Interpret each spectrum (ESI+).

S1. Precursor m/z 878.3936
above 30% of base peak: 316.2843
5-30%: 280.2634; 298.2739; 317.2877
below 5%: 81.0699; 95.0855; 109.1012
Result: No confident match or formula. Eluted at 5.7 min.

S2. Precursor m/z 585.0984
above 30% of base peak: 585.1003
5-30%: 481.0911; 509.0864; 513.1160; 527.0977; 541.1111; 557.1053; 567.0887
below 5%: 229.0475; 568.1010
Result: C29H22NaO12+; most likely C29H22O12 as [M+Na]+. No structure assigned. (p = 0.94). Eluted at 5.7 min.
Peak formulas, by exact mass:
229.0475 C11H10NaO4+
509.0864 C29H17O9+ (loss of H5NaO3)
513.1160 C27H22NaO9+ (loss of C2O3)
527.0977 C29H19O10+ (loss of H3NaO2)
541.1111 C28H22NaO10+ (loss of CO2)
557.1053 C28H22NaO11+ (loss of CO)
567.0887 C29H20NaO11+ (loss of H2O)
585.1003 precursor

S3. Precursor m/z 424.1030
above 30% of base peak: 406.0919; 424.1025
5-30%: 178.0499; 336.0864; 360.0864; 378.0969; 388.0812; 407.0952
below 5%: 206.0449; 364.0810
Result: Ion formula C22H18NO8+; adduct and structure open. (p = 0.99). Eluted at 5.7 min.
Peak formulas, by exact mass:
178.0499 C9H8NO3+
206.0449 C10H8NO4+
336.0864 C19H14NO5+ (loss of C3H4O3)
360.0864 C21H14NO5+ (loss of CH2O2 + H2O)
364.0810 C20H14NO6+ (loss of C2H4O2)
378.0969 C21H16NO6+ (loss of CH2O2)
388.0812 C22H14NO6+ (loss of 2 H2O)
406.0919 C22H16NO7+ (loss of H2O)
424.1025 precursor

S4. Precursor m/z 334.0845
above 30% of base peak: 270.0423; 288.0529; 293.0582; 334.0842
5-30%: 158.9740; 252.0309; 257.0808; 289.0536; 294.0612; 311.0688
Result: No annotation. Eluted at 5.8 min.

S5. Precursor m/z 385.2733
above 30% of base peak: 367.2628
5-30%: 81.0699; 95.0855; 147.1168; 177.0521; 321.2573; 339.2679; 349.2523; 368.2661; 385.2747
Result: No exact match. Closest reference: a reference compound, CC(C=CC(=O)O)C1CCC2C3CCC4CC(O)CCC4(C)C3CC(O)C12C ([M+H-H2O]+ 373.2737), shifted by +12.0000 (+C). Ion formula C25H37O3+. The link is tentative. Eluted at 5.9 min.
Peak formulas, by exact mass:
95.0855 C7H11+
147.1168 C11H15+
321.2573 C24H33+ (loss of CH2O2 + H2O)
339.2679 C24H35O+ (loss of CH2O2)
349.2523 C25H33O+ (loss of 2 H2O)
367.2628 C25H35O2+ (loss of H2O)
385.2747 precursor

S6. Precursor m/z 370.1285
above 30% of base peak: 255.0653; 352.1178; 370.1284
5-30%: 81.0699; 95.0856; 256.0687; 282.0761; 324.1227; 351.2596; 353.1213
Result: Best ion formula, uncertain: C20H20NO6+. (p = 0.84). Eluted at 6.2 min.
Peak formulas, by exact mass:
81.0699 C6H9+
95.0856 C7H11+
255.0653 C15H11O4+
282.0761 C16H12NO4+ (loss of C4H8O2)
324.1227 C19H18NO4+ (loss of CH2O2)
352.1178 C20H18NO5+ (loss of H2O)
370.1284 precursor

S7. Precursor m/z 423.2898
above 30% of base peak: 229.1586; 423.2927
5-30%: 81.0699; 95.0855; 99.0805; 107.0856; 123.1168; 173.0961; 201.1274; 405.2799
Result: Not annotated. Eluted at 6.4 min.

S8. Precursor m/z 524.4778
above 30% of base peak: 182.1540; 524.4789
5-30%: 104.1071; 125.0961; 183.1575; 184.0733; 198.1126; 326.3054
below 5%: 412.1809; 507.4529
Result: Best ion formula, uncertain: C31H62N3O3+. (p = 0.51). Eluted at 7.2 min.
Peak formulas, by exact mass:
104.1071 C5H14NO+
125.0961 C8H13O+
182.1540 C11H20NO+
198.1126 C10H16NO3+
326.3054 C20H40NO2+
507.4529 C31H59N2O3+ (loss of NH3)
524.4789 precursor

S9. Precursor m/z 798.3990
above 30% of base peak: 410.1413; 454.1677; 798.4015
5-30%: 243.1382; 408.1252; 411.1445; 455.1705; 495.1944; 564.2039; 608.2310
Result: Unknown. Eluted at 7.4 min.

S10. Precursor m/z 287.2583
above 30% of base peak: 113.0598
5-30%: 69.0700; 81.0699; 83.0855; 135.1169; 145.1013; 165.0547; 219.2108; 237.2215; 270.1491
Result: C17H35O3+; most likely C17H34O3 as [M+H]+. No structure assigned. (p = 0.96). Eluted at 7.7 min.
Peak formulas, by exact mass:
69.0700 C5H9+
81.0699 C6H9+
83.0855 C6H11+
113.0598 C6H9O2+
135.1169 C10H15+
219.2108 C16H27+ (loss of CH8O3)
237.2215 C16H29O+ (loss of CH6O2)
Candidates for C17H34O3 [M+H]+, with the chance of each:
methyl 9-hydroxyhexadecanoate, CCCCCCCC(O)CCCCCCCC(=O)OC (6%)
Methyl 16-hydroxyhexadecanoate, COC(=O)CCCCCCCCCCCCCCCO (5%)
other (89%)

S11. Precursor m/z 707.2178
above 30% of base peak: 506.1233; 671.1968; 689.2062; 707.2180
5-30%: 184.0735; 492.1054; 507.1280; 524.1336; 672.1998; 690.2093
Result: C37H30F3N8O2S+ fits the precursor and fragments; [M+H]+ of C37H29F3N8O2S. Structure not assigned. Eluted at 7.8 min.
Peak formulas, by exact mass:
671.1968 C37H26F3N8S+ (loss of 2 H2O)
689.2062 C37H28F3N8OS+ (loss of H2O)
707.2180 precursor

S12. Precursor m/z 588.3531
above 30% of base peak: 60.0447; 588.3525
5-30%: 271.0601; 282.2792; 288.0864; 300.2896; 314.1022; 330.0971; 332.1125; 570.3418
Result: Best ion formula, uncertain: C33H50NO8+. (p = 0.63). Eluted at 8.3 min.
Peak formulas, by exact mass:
60.0447 C2H6NO+
271.0601 C15H11O5+
282.2792 C18H36NO+
288.0864 C15H14NO5+
300.2896 C18H38NO2+
314.1022 C17H16NO5+
330.0971 C17H16NO6+
332.1125 C17H18NO6+
570.3418 C33H48NO7+ (loss of H2O)
588.3525 precursor

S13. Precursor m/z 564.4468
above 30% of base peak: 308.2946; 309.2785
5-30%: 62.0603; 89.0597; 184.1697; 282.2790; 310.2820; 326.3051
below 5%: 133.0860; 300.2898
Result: Ion formula C30H62NO8+; adduct and structure open. (p = 1.00). Eluted at 8.5 min.
Peak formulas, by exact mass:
184.1697 C11H22NO+
282.2790 C18H36NO+
300.2898 C18H38NO2+
308.2946 C20H38NO+
309.2785 C20H37O2+
326.3051 C20H40NO2+

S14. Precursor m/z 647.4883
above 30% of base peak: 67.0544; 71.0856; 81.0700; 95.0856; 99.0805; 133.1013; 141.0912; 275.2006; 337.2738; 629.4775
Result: Best ion formula, uncertain: C39H67O7+. Another ion of the same compound would help confirm this. (p = 0.51). Eluted at 9.1 min.
Peak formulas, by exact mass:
67.0544 C5H7+
71.0856 C5H11+
81.0700 C6H9+
95.0856 C7H11+
99.0805 C6H11O+
133.1013 C10H13+
141.0912 C8H13O2+
275.2006 C18H27O2+
337.2738 C21H37O3+
629.4775 C39H65O6+ (loss of H2O)

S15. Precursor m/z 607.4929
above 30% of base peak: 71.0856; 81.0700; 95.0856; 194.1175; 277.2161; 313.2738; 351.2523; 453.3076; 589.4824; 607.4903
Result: Best ion formula, uncertain: C37H67O6+. Eluted at 10.4 min.
Peak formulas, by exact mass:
71.0856 C5H11+
81.0700 C6H9+
95.0856 C7H11+
277.2161 C18H29O2+
313.2738 C19H37O3+
351.2523 C21H35O4+
589.4824 C37H65O5+ (loss of H2O)
607.4903 precursor

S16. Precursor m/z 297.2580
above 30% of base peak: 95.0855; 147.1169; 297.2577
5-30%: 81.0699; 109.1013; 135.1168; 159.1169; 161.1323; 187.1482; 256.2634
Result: Ion formula C22H33+; adduct and structure open. (p = 0.92). Eluted at 10.5 min.
Peak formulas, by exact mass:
81.0699 C6H9+
95.0855 C7H11+
109.1013 C8H13+
135.1168 C10H15+
147.1169 C11H15+
159.1169 C12H15+
161.1323 C12H17+
187.1482 C14H19+
297.2577 precursor

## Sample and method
Organism or sample type: Alternaria
Instrument: Q Exactive
Study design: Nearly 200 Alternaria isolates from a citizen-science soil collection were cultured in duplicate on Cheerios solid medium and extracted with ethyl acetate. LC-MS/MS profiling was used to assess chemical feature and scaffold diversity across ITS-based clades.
Material: fungal culture extract
Method: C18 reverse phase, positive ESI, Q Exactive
Time: 3 weeks
Extract: ethyl acetate
Dataset: Chemical and Genetic Fungal Diversity
Repository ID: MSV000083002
